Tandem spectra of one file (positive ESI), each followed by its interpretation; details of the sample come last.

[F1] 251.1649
{"m_z": [81.0338, 81.0701, 95.0494, 107.0857, 131.0857, 135.0807, 159.1171, 173.1327, 177.1278, 191.1438, 201.1277, 219.1383, 233.1540, 251.1652], "rel": [32, 38, 26, 25, 49, 24, 29, 32, 27, 27, 26, 100, 28, 70], "ann": ["C5H5O+", "C6H9+", "C6H7O+", "C8H11+", "C10H11+", "C9H11O+", "C12H15+ (C3H8O3 lost)", "C13H17+ (C2H6O3 lost)", "C12H17O+ (C3H6O2 lost)", "C13H19O+ (C2H4O2 lost)", "C14H17O+ (CH6O2 lost)", "C14H19O2+ (CH4O lost)", "C15H21O2+ (H2O lost)", "precursor"]}
ID: C15H23O3+; most likely C15H22O3 as [M+H]+. No structure assigned. Retention time: 7.6 min.

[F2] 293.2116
{"m_z": [67.0546, 81.0702, 93.0700, 95.0493, 95.0856, 105.0700, 107.0857, 109.0649, 119.0856, 121.1013, 133.1013, 147.1171, 275.2010, 293.2107], "rel": [28, 41, 23, 33, 27, 24, 25, 21, 31, 19, 29, 23, 100, 53], "ann": ["C5H7+", "C6H9+", "C7H9+", "C6H7O+", "C7H11+", "C8H9+", "C8H11+", "C7H9O+", "C9H11+", "C9H13+", "C10H13+", "C11H15+", "C18H27O2+ (H2O lost)", "precursor"]}
ID: Composition C18H29O3+; not identified further. Retention time: 7.6 min.

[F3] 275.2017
{"m_z": [81.0702, 91.0544, 93.0702, 95.0858, 105.0700, 107.0858, 119.0856, 131.0855, 133.1013, 145.1014, 147.1170, 159.1171, 257.1904, 275.2010], "rel": [11, 12, 7, 11, 23, 7, 20, 9, 27, 8, 20, 9, 10, 100], "ann": ["C6H9+", "C7H7+", "C7H9+", "C7H11+", "C8H9+", "C8H11+", "C9H11+", "C10H11+", "C10H13+", "C11H13+", "C11H15+", "C12H15+", "C18H25O+ (H2O lost)", "precursor"]}
ID: Composition C18H27O2+; not identified further. Likely class: Fatty Acyls. Retention time: 7.6 min.

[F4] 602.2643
{"m_z": [70.0655, 86.0966, 116.0707, 120.0811, 167.0819, 217.1338, 245.1296, 257.0953, 340.1331, 360.1930], "rel": [100, 4, 28, 3, 7, 51, 15, 4, 12, 7], "ann": ["C4H8N+", "C5H12N+", "C5H10NO2+", "", "C8H11N2O2+", "C13H17N2O+", "C14H17N2O2+", "", "C15H22N3O4S+", ""]}
ID: C29H40N5O7S+; most likely C29H39N5O7S as [M+H]+. No structure assigned. Likely class: Polypeptides. Retention time: 7.6 min.
Structure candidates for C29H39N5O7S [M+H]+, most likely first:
CSCCC(NC(=O)C1CCC(=O)N1)C(=O)N1CCCC1C(=O)NC(Cc1ccccc1)C(=O)N1CCCC1C(=O)O (in silico): 21%
none of these: 79%

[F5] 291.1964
{"m_z": [81.0701, 105.0700, 107.0858, 109.0651, 119.0858, 123.0805, 131.0857, 133.1017, 135.0808, 145.1013, 149.0963, 175.1482, 273.1852, 291.1959], "rel": [24, 17, 17, 29, 23, 20, 19, 20, 32, 17, 45, 26, 45, 100], "ann": ["C6H9+", "C8H9+", "C8H11+", "C7H9O+", "C9H11+", "C8H11O+", "C10H11+", "C10H13+", "C9H11O+", "C11H13+", "C10H13O+", "", "C18H25O2+ (H2O lost)", "precursor"]}
ID: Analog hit: FA 18:2;O3 | [M+H-2H2O]+ | delta -2.0157 | -H2. 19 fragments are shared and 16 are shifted. Ion formula C18H27O3+. The link is tentative. Retention time: 7.7 min.

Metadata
Species: Bacteroides thetaiotaomicron
MS platform: Q Exactive
This injection: medium: PSB; time: 0 h; extract: C18 SPE, methanol-water (1:1); strain: VPI-5482; treatment: Lettuce extract; method: C18 reverse phase, positive mode, Q Exactive
Title: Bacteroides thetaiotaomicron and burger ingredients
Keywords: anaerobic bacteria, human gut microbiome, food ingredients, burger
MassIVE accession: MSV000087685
